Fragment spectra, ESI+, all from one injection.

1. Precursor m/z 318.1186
# intense (> 40 %)
139.039 [C7H7O3+]
# moderate (10–40 %)
95.049 [C6H7O+]
# faint (≤ 10 %)
85.029 [C4H5O2+], 97.028, 121.028 [C7H5O2+], 140.042, 145.050
-> Composition C13H20NO8+; not identified further. Class: Organooxygen compounds. Retention 49 s.

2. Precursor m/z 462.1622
# intense (> 40 %)
85.028 [C4H5O2+], 120.044 [C7H6NO+], 138.055 [C7H8NO2+]
# moderate (10–40 %)
97.028 [C5H5O2+], 127.039 [C6H7O3+], 156.011, 162.055 [C9H8NO2+], 198.055 [C12H8NO2+], 208.061 [C10H10NO4+], 212.001, 264.087 [C13H14NO5+], 283.038, 300.107 [C13H18NO7+], 301.049
# faint (≤ 10 %)
109.030, 121.048, 139.058, 145.049 [C6H9O4+], 180.066 [C9H10NO3+], 196.009 [C4H6NO8+], 246.080, 282.065
-> Likely formula C19H27NO12 ([M+H]+, ion C19H28NO12+). Retention 39 s.

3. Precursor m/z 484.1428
# intense (> 40 %)
143.032 [C4H8NaO4+], 188.071 [C11H10NO2+], 202.047 [C9H9NNaO3+], 322.089 [C13H17NNaO7+], 364.100 [C15H19NNaO8+]
# moderate (10–40 %)
140.068 [C5H11NNaO2+], 146.062, 184.039 [C11H6NO2+], 203.055 [C8H11O6+], 205.097, 323.098 [C12H19O10+], 365.108 [C14H21O11+], 484.144 [C19H27NNaO12+ precursor]
# faint (≤ 10 %)
127.040, 185.043, 206.934, 286.073, 347.099, 376.120
-> Likely formula C19H27NO12 ([M+Na]+, ion C19H27NNaO12+). Retention 63 s.

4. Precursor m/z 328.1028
# intense (> 40 %)
148.039 [C8H6NO2+]
# moderate (10–40 %)
120.044 [C7H6NO+], 149.043, 166.050 [C8H8NO3+], 168.029
# faint (≤ 10 %)
85.029 [C4H5O2+], 167.054
-> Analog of 2-phenyl-2-[(2S,3R,4S,5S,6R)-3,4,5-trihydroxy-6-(hydroxymethyl)oxan-2-yl]oxyacetamide (NC(=O)C(OC1OC(CO)C(O)C(O)C1O)c1ccccc1); mass difference +13.9793, +O -H2. Likely C14H17NO8, observed as [M+H]+. Reads as CH2 oxidized to a carbonyl. The scaffold is a hypothesis. Retention 98 s.

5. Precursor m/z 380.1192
# intense (> 40 %)
113.023 [C5H5O3+], 169.050 [C8H9O4+], 187.060 [C8H11O5+]
# moderate (10–40 %)
95.013 [C5H3O2+]
# faint (≤ 10 %)
85.029 [C4H5O2+], 141.020, 141.104, 170.055, 185.045 [C8H9O5+], 188.065, 213.126, 219.020, 237.031
-> Likely formula C14H18O11 ([M+NH4]+, ion C14H22NO11+). Class: Organooxygen compounds. Retention 57 s.
Structure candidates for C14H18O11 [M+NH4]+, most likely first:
- O=C(OCC(CO)OC1OC(C(=O)O)C(O)C(O)C1O)c1ccco1 (in silico) (0.09)
- O=C(OCC(O)COC1OC(C(=O)O)C(O)C(O)C1O)c1ccco1 (in silico) (0.05)
- not listed (0.86)

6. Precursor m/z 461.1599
# intense (> 40 %)
122.027 [C3H8NO2S+], 167.070 [C9H11O3+], 181.086 [C10H13O3+], 208.060 [C10H10NO4+], 211.096 [C11H15O4+], 251.069
# moderate (10–40 %)
130.052, 149.061, 212.102, 234.047, 264.091 [C10H18NO5S+], 282.102 [C10H20NO6S+]
# faint (≤ 10 %)
84.045 [C4H6NO+], 85.029 [C4H5O2+], 120.045 [C7H6NO+], 138.056 [C7H8NO2+], 140.069, 188.040 [C3H10NO8+], 198.057, 252.075, 282.067, 349.797
-> Likely formula C19H28N2O9S ([M+H]+, ion C19H29N2O9S+). Class: Carboxylic acids and derivatives. Retention 77 s.
Structure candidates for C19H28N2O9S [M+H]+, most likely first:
- COc1cc(C(CCO)SCC(NC(=O)CCC(N)C(=O)O)C(=O)O)cc(OC)c1O (in silico) (0.16)
- not listed (0.84)

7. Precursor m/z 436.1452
# intense (> 40 %)
85.029 [C4H5O2+], 127.039 [C6H7O3+], 140.070, 149.023 [C8H5O3+], 171.065 [C8H11O4+], 195.068 [C13H9NO+•]
# moderate (10–40 %)
81.034 [C5H5O+], 87.009 [C3H3O3+], 97.029 [C5H5O2+], 99.045, 105.019, 109.030, 139.039 [C7H7O3+], 145.051, 159.030, 163.041, 213.079 [C13H11NO2+•], 237.078 [C15H11NO2+•], 279.091
# faint (≤ 10 %)
129.019 [C5H5O4+], 167.036, 261.080
-> Composition C17H26NO12+; not identified further. Class: Organooxygen compounds. Retention 86 s.

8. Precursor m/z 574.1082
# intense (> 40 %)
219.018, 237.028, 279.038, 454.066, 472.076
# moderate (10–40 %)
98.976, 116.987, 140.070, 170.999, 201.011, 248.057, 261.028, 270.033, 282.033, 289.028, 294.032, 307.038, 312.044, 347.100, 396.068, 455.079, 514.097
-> No confident match or formula. Retention 110 s.

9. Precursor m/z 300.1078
# intense (> 40 %)
120.044 [C7H6NO+], 138.055 [C7H8NO2+]
# moderate (10–40 %)
85.029 [C4H5O2+], 86.097 [C5H12N+], 97.029 [C5H5O2+], 127.039 [C6H7O3+], 162.055 [C9H8NO2+], 198.055 [C12H8NO2+], 264.086 [C13H14NO5+ (loss of 2 H2O)]
# faint (≤ 10 %)
109.030, 121.048, 132.046, 134.062, 136.062, 137.067, 139.060, 180.068, 199.183, 216.069, 228.068, 246.079
-> Likely formula C13H17NO7 ([M+H]+, ion C13H18NO7+). Retention 59 s.
Structure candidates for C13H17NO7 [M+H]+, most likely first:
- O=C(O)c1ccccc1NC1OC(CO)C(O)C(O)C1O (0.36)
- anthraniloyl-O-glucose, Nc1ccccc1C(=O)OC1OC(CO)C(O)C(O)C1O (0.05)
- not listed (0.59)

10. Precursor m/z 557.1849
# intense (> 40 %)
557.184 [C23H34NaO14+ precursor]
# moderate (10–40 %)
161.060 [C10H9O2+], 215.068 [C11H12NaO3+]
# faint (≤ 10 %)
105.071 [C8H9+], 133.066, 162.065, 177.057, 184.050 [C10H9NaO2+•], 185.044, 185.059, 193.086 [C11H13O3+], 201.040, 203.054, 216.076 [C11H13NaO3+•], 217.087, 279.175, 301.155, 347.101, 379.144 [C12H27O13+], 394.122 [C17H23NaO9+•], 395.131 [C17H24NaO9+], 396.140
-> 3-[4-(beta-D-Glucopyranosyloxy)-3,5-dimethoxyphenyl]-2-propen-1-yl beta-D-glucopyranoside, C23H34O14, [M+Na]+, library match (level 2). SMILES COc1cc(C=CCOC2OC(CO)C(O)C(O)C2O)cc(OC)c1OC1OC(CO)C(O)C(O)C1O Stereochemistry is not determined. Belongs to Organic oxygen compounds > Organooxygen compounds. Retention 92 s.

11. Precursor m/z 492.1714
# intense (> 40 %)
150.055 [C8H8NO2+], 168.066 [C8H10NO3+]
# moderate (10–40 %)
85.029 [C4H5O2+], 118.065 [C8H8N+], 132.044 [C8H6NO+], 174.055 [C10H8NO2+], 330.119 [C14H20NO8+]
# faint (≤ 10 %)
97.029 [C5H5O2+], 127.040, 130.067, 133.049, 134.062, 146.062, 151.059, 164.036, 169.071, 192.065 [C10H10NO3+], 210.079, 226.020, 242.011, 294.097 [C14H16NO6+], 312.108 [C14H18NO7+]
-> Likely formula C20H29NO13 ([M+H]+, ion C20H30NO13+). Retention 42 s.

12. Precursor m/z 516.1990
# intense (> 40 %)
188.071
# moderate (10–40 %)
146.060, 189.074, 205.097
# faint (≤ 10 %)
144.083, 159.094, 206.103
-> No annotation. Retention 63 s.

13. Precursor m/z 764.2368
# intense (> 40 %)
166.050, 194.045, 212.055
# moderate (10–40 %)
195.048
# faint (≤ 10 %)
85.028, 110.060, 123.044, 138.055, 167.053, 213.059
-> Unassigned. Retention 120 s.

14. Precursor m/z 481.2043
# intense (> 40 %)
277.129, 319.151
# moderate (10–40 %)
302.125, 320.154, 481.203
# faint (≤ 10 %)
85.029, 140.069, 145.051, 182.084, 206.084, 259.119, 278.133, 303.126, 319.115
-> No confident match or formula. Retention 70 s.

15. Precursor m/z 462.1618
# intense (> 40 %)
120.045 [C7H6NO+], 138.055 [C7H8NO2+]
# moderate (10–40 %)
85.029 [C4H5O2+], 121.048, 127.041, 140.070 [C7H10NO2+], 198.055 [C12H8NO2+], 264.087 [C13H14NO5+]
# faint (≤ 10 %)
97.029 [C5H5O2+], 109.030, 139.059, 145.050 [C6H9O4+], 162.055 [C9H8NO2+], 180.066 [C9H10NO3+], 246.077 [C13H12NO4+], 282.102, 300.108 [C13H18NO7+], 447.355
-> Likely formula C19H27NO12 ([M+H]+, ion C19H28NO12+). Class: Benzene and substituted derivatives. Retention 61 s.

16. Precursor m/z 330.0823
# intense (> 40 %)
168.029 [C7H6NO4+]
# moderate (10–40 %)
85.029 [C4H5O2+], 132.044 [C8H6NO+], 169.052 [C11H7NO+•]
# faint (≤ 10 %)
97.028 [C5H5O2+], 125.060 [C7H9O2+], 127.041, 169.035, 210.040
-> Tentative composition C13H16NO9+. Retention 58 s.

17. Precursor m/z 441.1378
# intense (> 40 %)
441.138 [C18H26NaO11+ precursor]
# moderate (10–40 %)
192.040 [C8H9NaO4+•]
# faint (≤ 10 %)
81.034 [C5H5O+], 85.029 [C4H5O2+], 109.029 [C6H5O2+], 127.039 [C6H7O3+], 130.087, 140.060, 140.070, 147.045, 161.023, 164.018, 169.050 [C8H9O4+], 177.018 [C9H5O4+], 193.049 [C10H9O4+], 197.963, 208.030, 271.079 [C10H16NaO7+], 309.081 [C11H17O10+], 410.076, 410.126, 411.133
-> Likely formula C18H26O11 ([M+Na]+, ion C18H26NaO11+). Retention 106 s.

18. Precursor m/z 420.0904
# intense (> 40 %)
376.101 [C16H19NNaO8+ (loss of CO2)], 420.090 [C17H19NNaO10+ precursor]
# moderate (10–40 %)
172.037 [C8H7NNaO2+], 245.063 [C8H14NaO7+], 334.090 [C14H17NNaO7+ (loss of C3H2O3)]
# faint (≤ 10 %)
154.026 [C8H5NNaO+], 185.042, 196.061 [C9H10NO4+], 224.056 [C10H10NO5+], 227.053 [C8H12NaO6+], 246.067, 271.042 [C9H12NaO8+], 335.093, 358.091 [C16H17NNaO7+ (loss of CH2O3)], 377.104, 380.096
-> Likely formula C17H19NO10 ([M+Na]+, ion C17H19NNaO10+). Retention 115 s.
Structure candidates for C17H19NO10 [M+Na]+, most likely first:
- O=C(O)CC(=O)OCC1OC(OC2C(O)=Nc3ccccc32)C(O)C(O)C1O (in silico) (0.11)
- O=C(O)CC(=O)OCC1OC(Oc2cc3cc[nH]c3cc2O)C(O)C(O)C1O (0.11)
- not listed (0.78)

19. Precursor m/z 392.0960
# intense (> 40 %)
149.023 [C8H5O3+], 229.105, 392.095 [C16H19NNaO9+ precursor]
# moderate (10–40 %)
150.026, 167.034 [C8H7O4+], 230.042 [C10H9NNaO4+], 230.112
# faint (≤ 10 %)
229.084 [C12H14NaO3+], 307.171, 355.193
-> Likely formula C16H19NO9 ([M+Na]+, ion C16H19NNaO9+). This ion alone may not settle the call. Retention 86 s.

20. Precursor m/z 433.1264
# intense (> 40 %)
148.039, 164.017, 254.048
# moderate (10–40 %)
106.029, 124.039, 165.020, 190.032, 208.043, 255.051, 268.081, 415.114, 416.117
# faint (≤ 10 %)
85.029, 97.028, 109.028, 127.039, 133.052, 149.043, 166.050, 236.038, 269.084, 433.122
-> No annotation. Retention 105 s.

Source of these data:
Species: Zea mays
Instrument: Q-Exactive
Study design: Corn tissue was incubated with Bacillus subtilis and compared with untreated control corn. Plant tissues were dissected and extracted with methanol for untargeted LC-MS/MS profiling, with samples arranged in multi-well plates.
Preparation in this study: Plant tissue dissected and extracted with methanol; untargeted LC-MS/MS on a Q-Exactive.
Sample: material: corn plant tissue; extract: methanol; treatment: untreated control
Project: Corn-Bacillus Interaction V
Keywords: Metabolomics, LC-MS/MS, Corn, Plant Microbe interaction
